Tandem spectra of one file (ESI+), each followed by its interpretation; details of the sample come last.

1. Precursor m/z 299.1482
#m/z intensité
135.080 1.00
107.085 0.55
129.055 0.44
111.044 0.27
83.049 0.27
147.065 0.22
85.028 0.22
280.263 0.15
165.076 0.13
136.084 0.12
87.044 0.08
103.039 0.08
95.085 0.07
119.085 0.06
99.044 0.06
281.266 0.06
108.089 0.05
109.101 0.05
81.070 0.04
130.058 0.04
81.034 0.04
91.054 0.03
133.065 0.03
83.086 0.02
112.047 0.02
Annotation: Likely formula C15H22O6 ([M+H]+, ion C15H23O6+). tR 5.5 min.
Peak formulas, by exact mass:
- 83.049 C5H7O+
- 85.028 C4H5O2+
- 87.044 C4H7O2+
- 95.085 C7H11+
- 99.044 C5H7O2+
- 103.039 C4H7O3+ (loss of C11H16O3)
- 107.085 C8H11+ (loss of C7H12O6)
- 109.101 C8H13+ (loss of C7H10O6)
- 111.044 C6H7O2+ (loss of C9H16O4)
- 119.085 C9H11+ (loss of C6H12O6)
- 129.055 C6H9O3+ (loss of C9H14O3)
- 135.080 C9H11O+ (loss of C6H12O5)
- 147.065 C6H11O4+ (loss of C9H12O2)
- 165.076 C6H13O5+ (loss of C9H10O)
Possible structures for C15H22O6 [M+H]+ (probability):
- Cc1ccc(C2OCC(O)C(C(O)C(O)CO)O2)cc1C, p=0.09
- Cc1ccc(C2OC(CO)C(O)C(C(O)CO)O2)cc1C, p=0.08
- Cc1ccc(C2OCC(O)C(C(O)C(O)CO)O2)c(C)c1, p=0.06
- not listed, p=0.77

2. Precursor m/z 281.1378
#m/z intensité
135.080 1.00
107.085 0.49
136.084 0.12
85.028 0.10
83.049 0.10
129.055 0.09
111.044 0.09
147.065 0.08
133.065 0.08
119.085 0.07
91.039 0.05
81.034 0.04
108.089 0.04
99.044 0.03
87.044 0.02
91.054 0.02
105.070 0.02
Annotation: Ion formula C15H21O5+; adduct and structure open. tR 5.5 min.
Peak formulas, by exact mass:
- 81.034 C5H5O+
- 83.049 C5H7O+ (loss of C10H14O4)
- 85.028 C4H5O2+ (loss of C11H16O3)
- 91.039 C3H7O3+ (loss of C12H14O2)
- 107.085 C8H11+ (loss of C7H10O5)
- 111.044 C6H7O2+ (loss of C9H14O3)
- 119.085 C9H11+ (loss of C6H10O5)
- 129.055 C6H9O3+ (loss of C9H12O2)
- 133.065 C9H9O+ (loss of C6H12O4)
- 135.080 C9H11O+ (loss of C6H10O4)
- 147.065 C6H11O4+ (loss of C9H10O)
Possible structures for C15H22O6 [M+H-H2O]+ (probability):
- Cc1ccc(C2OC(CO)C(O)C(C(O)CO)O2)cc1C, p=0.09
- Cc1ccc(C2OCC(O)C(C(O)C(O)CO)O2)c(C)c1, p=0.05
- not listed, p=0.86

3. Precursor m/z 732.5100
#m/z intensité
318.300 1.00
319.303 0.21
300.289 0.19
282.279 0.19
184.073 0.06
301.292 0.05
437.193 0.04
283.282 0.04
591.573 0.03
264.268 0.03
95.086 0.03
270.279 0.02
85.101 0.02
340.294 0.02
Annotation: No confident match or formula. tR 5.5 min.

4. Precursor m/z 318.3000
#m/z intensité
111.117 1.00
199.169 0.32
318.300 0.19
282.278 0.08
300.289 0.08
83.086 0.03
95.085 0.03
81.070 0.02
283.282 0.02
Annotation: Likely formula C18H36O3 ([M+NH4]+, ion C18H40NO3+). tR 5.6 min.
Peak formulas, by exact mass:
- 111.117 C8H15+
- 282.278 C18H36NO+ (loss of 2 H2O)
- 300.289 C18H38NO2+ (loss of H2O)
- 318.300 precursor

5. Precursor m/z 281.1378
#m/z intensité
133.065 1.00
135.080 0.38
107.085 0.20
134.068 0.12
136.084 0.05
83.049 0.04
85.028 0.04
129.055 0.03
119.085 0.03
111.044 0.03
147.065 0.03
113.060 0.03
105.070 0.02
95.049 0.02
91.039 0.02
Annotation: Ion formula C15H21O5+; adduct and structure open. tR 5.6 min.
Peak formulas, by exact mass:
- 83.049 C5H7O+ (loss of C10H14O4)
- 107.085 C8H11+ (loss of C7H10O5)
- 133.065 C9H9O+ (loss of C6H12O4)
- 135.080 C9H11O+ (loss of C6H10O4)

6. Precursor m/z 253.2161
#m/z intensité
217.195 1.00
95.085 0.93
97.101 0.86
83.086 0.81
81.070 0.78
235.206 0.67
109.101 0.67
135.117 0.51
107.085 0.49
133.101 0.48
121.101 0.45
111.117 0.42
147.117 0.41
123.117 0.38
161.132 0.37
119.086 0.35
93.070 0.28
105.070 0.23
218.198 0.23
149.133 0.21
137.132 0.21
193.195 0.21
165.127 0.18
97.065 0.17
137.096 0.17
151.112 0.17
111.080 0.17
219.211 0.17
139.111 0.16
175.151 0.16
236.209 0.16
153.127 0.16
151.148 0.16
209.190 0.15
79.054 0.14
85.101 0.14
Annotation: Ion formula C16H29O2+; adduct and structure open. tR 5.6 min.
Peak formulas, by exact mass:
- 79.054 C6H7+ (loss of C10H22O2)
- 81.070 C6H9+ (loss of C10H20O2)
- 83.086 C6H11+ (loss of C10H18O2)
- 85.101 C6H13+ (loss of C10H16O2)
- 93.070 C7H9+ (loss of C9H20O2)
- 95.085 C7H11+ (loss of C9H18O2)
- 97.065 C6H9O+ (loss of C10H20O)
- 97.101 C7H13+ (loss of C9H16O2)
- 105.070 C8H9+ (loss of C8H20O2)
- 107.085 C8H11+ (loss of C8H18O2)
- 109.101 C8H13+ (loss of C8H16O2)
- 111.080 C7H11O+ (loss of C9H18O)
- 111.117 C8H15+ (loss of C8H14O2)
- 119.086 C9H11+ (loss of C7H18O2)
- 133.101 C10H13+ (loss of C6H16O2)
- 137.096 C9H13O+ (loss of C7H16O)
- 137.132 C10H17+ (loss of C6H12O2)
- 139.111 C9H15O+ (loss of C7H14O)
- 151.112 C10H15O+ (loss of C6H14O)
- 151.148 C11H19+ (loss of C5H10O2)
- 153.127 C10H17O+ (loss of C6H12O)
- 165.127 C11H17O+ (loss of C5H12O)
- 193.195 C14H25+ (loss of C2H4O2)
- 209.190 C14H25O+ (loss of C2H4O)
- 217.195 C16H25+ (loss of 2 H2O)
- 235.206 C16H27O+ (loss of H2O)

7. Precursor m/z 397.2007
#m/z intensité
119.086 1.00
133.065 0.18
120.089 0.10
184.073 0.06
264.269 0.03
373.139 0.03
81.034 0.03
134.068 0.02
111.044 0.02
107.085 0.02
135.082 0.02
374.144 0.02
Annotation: Ion formula C24H29O5+; adduct and structure open. tR 5.6 min.
Peak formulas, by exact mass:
- 119.086 C9H11+
- 133.065 C9H9O+
Possible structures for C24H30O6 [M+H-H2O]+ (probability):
- Dimethyldibenzylidene sorbitol, Cc1ccc(C2OC3COC(c4ccc(C)c(C)c4)OC3C(C(O)CO)O2)cc1C, p=0.21
- Cc1ccc(C)c(C2OC3COC(c4cc(C)ccc4C)OC3C(C(O)CO)O2)c1, p=0.07
- not listed, p=0.72

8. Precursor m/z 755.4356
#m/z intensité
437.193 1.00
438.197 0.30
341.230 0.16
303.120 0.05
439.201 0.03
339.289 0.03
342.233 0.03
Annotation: Not annotated. tR 5.6 min.

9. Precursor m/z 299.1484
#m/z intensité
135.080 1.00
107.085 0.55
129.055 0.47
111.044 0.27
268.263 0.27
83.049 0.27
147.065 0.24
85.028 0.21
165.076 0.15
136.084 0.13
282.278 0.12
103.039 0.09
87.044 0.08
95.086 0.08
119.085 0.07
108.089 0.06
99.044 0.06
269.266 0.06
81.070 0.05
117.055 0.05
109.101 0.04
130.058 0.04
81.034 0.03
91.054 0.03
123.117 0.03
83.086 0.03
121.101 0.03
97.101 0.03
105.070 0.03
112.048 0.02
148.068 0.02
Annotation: Likely formula C15H22O6 ([M+H]+, ion C15H23O6+). tR 5.6 min.
Peak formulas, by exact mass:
- 81.070 C6H9+
- 83.049 C5H7O+
- 85.028 C4H5O2+
- 87.044 C4H7O2+
- 95.086 C7H11+
- 99.044 C5H7O2+
- 103.039 C4H7O3+ (loss of C11H16O3)
- 107.085 C8H11+ (loss of C7H12O6)
- 109.101 C8H13+ (loss of C7H10O6)
- 111.044 C6H7O2+ (loss of C9H16O4)
- 117.055 C5H9O3+ (loss of C10H14O3)
- 119.085 C9H11+ (loss of C6H12O6)
- 129.055 C6H9O3+ (loss of C9H14O3)
- 135.080 C9H11O+ (loss of C6H12O5)
- 147.065 C6H11O4+ (loss of C9H12O2)
- 165.076 C6H13O5+ (loss of C9H10O)
Possible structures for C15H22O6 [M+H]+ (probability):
- Cc1ccc(C2OCC(O)C(C(O)C(O)CO)O2)cc1C, p=0.09
- Cc1ccc(C2OC(CO)C(O)C(C(O)CO)O2)cc1C, p=0.08
- Cc1ccc(C2OCC(O)C(C(O)C(O)CO)O2)c(C)c1, p=0.06
- not listed, p=0.77

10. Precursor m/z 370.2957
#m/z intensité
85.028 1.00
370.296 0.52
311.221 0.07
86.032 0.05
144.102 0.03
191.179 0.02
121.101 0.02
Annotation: Lipid: CAR 14:1 (C21H39NO4, [M+H]+). tR 5.7 min.
Peak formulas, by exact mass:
- 85.028 C4H5O2+
- 311.221 C18H31O4+ (loss of C3H9N)
- 370.296 precursor

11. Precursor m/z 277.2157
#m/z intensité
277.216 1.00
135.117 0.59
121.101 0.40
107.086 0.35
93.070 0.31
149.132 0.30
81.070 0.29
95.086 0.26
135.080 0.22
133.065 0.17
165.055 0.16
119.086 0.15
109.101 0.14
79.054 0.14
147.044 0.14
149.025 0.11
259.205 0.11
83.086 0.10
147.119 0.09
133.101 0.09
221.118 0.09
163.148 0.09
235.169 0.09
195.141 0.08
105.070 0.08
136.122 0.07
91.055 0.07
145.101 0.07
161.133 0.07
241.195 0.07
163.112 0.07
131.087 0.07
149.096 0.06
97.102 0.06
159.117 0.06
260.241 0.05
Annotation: Ion formula C18H29O2+; adduct and structure open. tR 5.7 min.
Peak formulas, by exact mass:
- 79.054 C6H7+ (loss of C12H22O2)
- 81.070 C6H9+ (loss of C12H20O2)
- 83.086 C6H11+ (loss of C12H18O2)
- 91.055 C7H7+ (loss of C11H22O2)
- 93.070 C7H9+ (loss of C11H20O2)
- 95.086 C7H11+ (loss of C11H18O2)
- 105.070 C8H9+ (loss of C10H20O2)
- 107.086 C8H11+ (loss of C10H18O2)
- 109.101 C8H13+ (loss of C10H16O2)
- 119.086 C9H11+ (loss of C9H18O2)
- 133.065 C9H9O+ (loss of C9H20O)
- 133.101 C10H13+ (loss of C8H16O2)
- 135.080 C9H11O+ (loss of C9H18O)
- 145.101 C11H13+ (loss of C7H16O2)
- 149.096 C10H13O+ (loss of C8H16O)
- 159.117 C12H15+ (loss of C6H14O2)
- 161.133 C12H17+ (loss of C6H12O2)
- 163.112 C11H15O+ (loss of C7H14O)
- 163.148 C12H19+ (loss of C6H10O2)
- 235.169 C15H23O2+ (loss of C3H6)
- 241.195 C18H25+ (loss of 2 H2O)
- 259.205 C18H27O+ (loss of H2O)
- 277.216 precursor

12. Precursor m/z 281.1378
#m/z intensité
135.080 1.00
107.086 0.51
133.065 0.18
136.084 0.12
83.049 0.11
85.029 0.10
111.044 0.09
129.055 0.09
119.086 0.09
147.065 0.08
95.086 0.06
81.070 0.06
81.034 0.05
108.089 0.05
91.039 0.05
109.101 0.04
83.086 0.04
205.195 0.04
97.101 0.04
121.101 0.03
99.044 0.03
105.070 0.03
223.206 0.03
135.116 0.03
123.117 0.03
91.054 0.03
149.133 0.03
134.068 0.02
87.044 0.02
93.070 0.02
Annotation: Ion formula C15H21O5+; adduct and structure open. tR 5.7 min.
Peak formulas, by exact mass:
- 81.034 C5H5O+
- 81.070 C6H9+
- 83.049 C5H7O+ (loss of C10H14O4)
- 83.086 C6H11+ (loss of C9H10O5)
- 85.029 C4H5O2+ (loss of C11H16O3)
- 91.039 C3H7O3+ (loss of C12H14O2)
- 95.086 C7H11+ (loss of C8H10O5)
- 107.086 C8H11+ (loss of C7H10O5)
- 109.101 C8H13+ (loss of C7H8O5)
- 111.044 C6H7O2+ (loss of C9H14O3)
- 119.086 C9H11+ (loss of C6H10O5)
- 129.055 C6H9O3+ (loss of C9H12O2)
- 133.065 C9H9O+ (loss of C6H12O4)
- 135.080 C9H11O+ (loss of C6H10O4)
- 147.065 C6H11O4+ (loss of C9H10O)
Possible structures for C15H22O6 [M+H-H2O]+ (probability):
- Cc1ccc(C2OC(CO)C(O)C(C(O)CO)O2)cc1C, p=0.09
- Cc1ccc(C2OCC(O)C(C(O)C(O)CO)O2)c(C)c1, p=0.05
- not listed, p=0.86

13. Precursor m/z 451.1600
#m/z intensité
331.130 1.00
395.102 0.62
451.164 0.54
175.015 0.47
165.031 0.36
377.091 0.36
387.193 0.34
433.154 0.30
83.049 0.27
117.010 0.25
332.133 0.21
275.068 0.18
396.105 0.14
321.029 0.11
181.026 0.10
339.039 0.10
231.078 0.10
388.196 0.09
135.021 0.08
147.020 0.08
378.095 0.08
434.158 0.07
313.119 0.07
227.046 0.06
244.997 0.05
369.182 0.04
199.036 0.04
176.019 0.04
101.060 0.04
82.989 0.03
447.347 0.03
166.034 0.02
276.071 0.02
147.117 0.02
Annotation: No confident match or formula. tR 5.7 min.

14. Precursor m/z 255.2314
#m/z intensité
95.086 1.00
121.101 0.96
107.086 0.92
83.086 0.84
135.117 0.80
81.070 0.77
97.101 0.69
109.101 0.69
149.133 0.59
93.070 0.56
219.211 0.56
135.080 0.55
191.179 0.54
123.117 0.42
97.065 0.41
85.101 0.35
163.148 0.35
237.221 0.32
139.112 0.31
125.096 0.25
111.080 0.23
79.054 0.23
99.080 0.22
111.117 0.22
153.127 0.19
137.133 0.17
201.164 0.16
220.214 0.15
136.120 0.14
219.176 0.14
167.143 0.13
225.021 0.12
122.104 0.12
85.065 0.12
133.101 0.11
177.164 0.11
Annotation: Ion formula C16H31O2+; adduct and structure open. tR 5.7 min.
Peak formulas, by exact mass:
- 79.054 C6H7+ (loss of C10H24O2)
- 81.070 C6H9+ (loss of C10H22O2)
- 83.086 C6H11+ (loss of C10H20O2)
- 85.065 C5H9O+ (loss of C11H22O)
- 85.101 C6H13+ (loss of C10H18O2)
- 93.070 C7H9+ (loss of C9H22O2)
- 95.086 C7H11+ (loss of C9H20O2)
- 97.065 C6H9O+ (loss of C10H22O)
- 97.101 C7H13+ (loss of C9H18O2)
- 99.080 C6H11O+ (loss of C10H20O)
- 107.086 C8H11+ (loss of C8H20O2)
- 109.101 C8H13+ (loss of C8H18O2)
- 111.080 C7H11O+ (loss of C9H20O)
- 111.117 C8H15+ (loss of C8H16O2)
- 125.096 C8H13O+ (loss of C8H18O)
- 133.101 C10H13+ (loss of C6H18O2)
- 137.133 C10H17+ (loss of C6H14O2)
- 139.112 C9H15O+ (loss of C7H16O)
- 153.127 C10H17O+ (loss of C6H14O)
- 167.143 C11H19O+ (loss of C5H12O)
- 177.164 C13H21+ (loss of C3H10O2)
- 191.179 C14H23+ (loss of C2H8O2)
- 219.211 C16H27+ (loss of 2 H2O)
- 237.221 C16H29O+ (loss of H2O)

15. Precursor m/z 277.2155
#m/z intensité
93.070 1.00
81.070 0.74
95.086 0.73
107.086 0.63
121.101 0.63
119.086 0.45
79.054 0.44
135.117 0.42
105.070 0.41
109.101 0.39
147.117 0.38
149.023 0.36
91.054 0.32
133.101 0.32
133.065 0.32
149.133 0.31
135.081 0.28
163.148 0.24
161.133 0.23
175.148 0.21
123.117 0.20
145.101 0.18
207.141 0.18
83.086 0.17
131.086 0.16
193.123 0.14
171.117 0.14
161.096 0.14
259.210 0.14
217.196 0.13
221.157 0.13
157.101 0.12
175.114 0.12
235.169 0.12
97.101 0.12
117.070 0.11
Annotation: No confident match or formula. tR 5.7 min.

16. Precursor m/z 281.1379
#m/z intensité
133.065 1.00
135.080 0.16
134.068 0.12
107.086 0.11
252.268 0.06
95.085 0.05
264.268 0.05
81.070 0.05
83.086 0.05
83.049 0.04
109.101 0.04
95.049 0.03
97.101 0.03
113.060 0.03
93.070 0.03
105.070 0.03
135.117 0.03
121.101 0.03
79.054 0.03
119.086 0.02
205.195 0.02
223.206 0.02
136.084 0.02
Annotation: Ion formula C15H21O5+; adduct and structure open. tR 5.8 min.
Peak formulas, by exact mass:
- 81.070 C6H9+
- 83.049 C5H7O+ (loss of C10H14O4)
- 83.086 C6H11+ (loss of C9H10O5)
- 95.085 C7H11+ (loss of C8H10O5)
- 107.086 C8H11+ (loss of C7H10O5)
- 133.065 C9H9O+ (loss of C6H12O4)
- 135.080 C9H11O+ (loss of C6H10O4)

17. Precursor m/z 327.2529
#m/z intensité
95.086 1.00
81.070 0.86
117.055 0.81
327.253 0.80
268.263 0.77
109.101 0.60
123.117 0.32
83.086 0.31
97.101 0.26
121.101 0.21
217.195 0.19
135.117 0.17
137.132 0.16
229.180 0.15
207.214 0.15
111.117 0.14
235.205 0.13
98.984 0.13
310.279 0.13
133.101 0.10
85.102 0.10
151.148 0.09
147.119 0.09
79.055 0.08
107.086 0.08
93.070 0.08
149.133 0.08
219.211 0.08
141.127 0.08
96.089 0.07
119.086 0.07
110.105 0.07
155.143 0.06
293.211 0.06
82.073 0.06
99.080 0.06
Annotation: Ion formula C19H35O4+; adduct and structure open. tR 5.8 min.
Peak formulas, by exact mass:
- 79.055 C6H7+
- 81.070 C6H9+
- 83.086 C6H11+
- 85.102 C6H13+
- 93.070 C7H9+
- 95.086 C7H11+
- 97.101 C7H13+
- 99.080 C6H11O+
- 107.086 C8H11+
- 109.101 C8H13+
- 111.117 C8H15+
- 117.055 C5H9O3+
- 119.086 C9H11+
- 133.101 C10H13+ (loss of C9H22O4)
- 137.132 C10H17+ (loss of C9H18O4)
- 141.127 C9H17O+ (loss of C10H18O3)
- 151.148 C11H19+ (loss of C8H16O4)
- 155.143 C10H19O+ (loss of C9H16O3)
- 217.195 C16H25+ (loss of C3H10O4)
- 219.211 C16H27+ (loss of C3H8O4)
- 229.180 C13H25O3+ (loss of C6H10O)
- 235.205 C16H27O+ (loss of C3H8O3)
- 293.211 C18H29O3+ (loss of CH6O)
- 327.253 precursor

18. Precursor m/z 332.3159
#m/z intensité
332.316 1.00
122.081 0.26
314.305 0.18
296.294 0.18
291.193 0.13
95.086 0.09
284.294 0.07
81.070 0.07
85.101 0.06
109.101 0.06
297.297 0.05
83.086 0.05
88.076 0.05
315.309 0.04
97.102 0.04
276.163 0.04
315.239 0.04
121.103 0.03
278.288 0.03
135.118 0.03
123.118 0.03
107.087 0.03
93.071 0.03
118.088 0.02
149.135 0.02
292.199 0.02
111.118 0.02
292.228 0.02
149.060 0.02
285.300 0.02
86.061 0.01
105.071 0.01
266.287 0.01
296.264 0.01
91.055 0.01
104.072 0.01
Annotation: Best ion formula, uncertain: C19H42NO3+. tR 5.8 min.
Peak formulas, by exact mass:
- 81.070 C6H9+
- 83.086 C6H11+
- 85.101 C6H13+
- 86.061 C4H8NO+
- 88.076 C4H10NO+
- 93.071 C7H9+
- 95.086 C7H11+
- 97.102 C7H13+
- 105.071 C8H9+
- 107.087 C8H11+
- 109.101 C8H13+
- 122.081 C4H12NO3+
- 284.294 C18H38NO+ (loss of CH4O2)
- 296.294 C19H38NO+ (loss of 2 H2O)
- 314.305 C19H40NO2+ (loss of H2O)
- 332.316 precursor

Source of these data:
Organisms in the study include: Homo sapiens, Propionibacterium acnes
Instrument: Q Exactive
Preparation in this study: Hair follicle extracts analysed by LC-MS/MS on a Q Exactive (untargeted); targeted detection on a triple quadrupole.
Study design: Hair follicle extracts were analysed to detect propimycin, a cyclic peptide potentially produced by Propionibacterium acnes in skin pores. Untargeted LC-MS was combined with targeted analysis. Samples include patient follicle extracts, colony samples, blanks and standards.
Sample metadata: material: hair follicle extract
Study: hair follicles propimycin detection
Keywords: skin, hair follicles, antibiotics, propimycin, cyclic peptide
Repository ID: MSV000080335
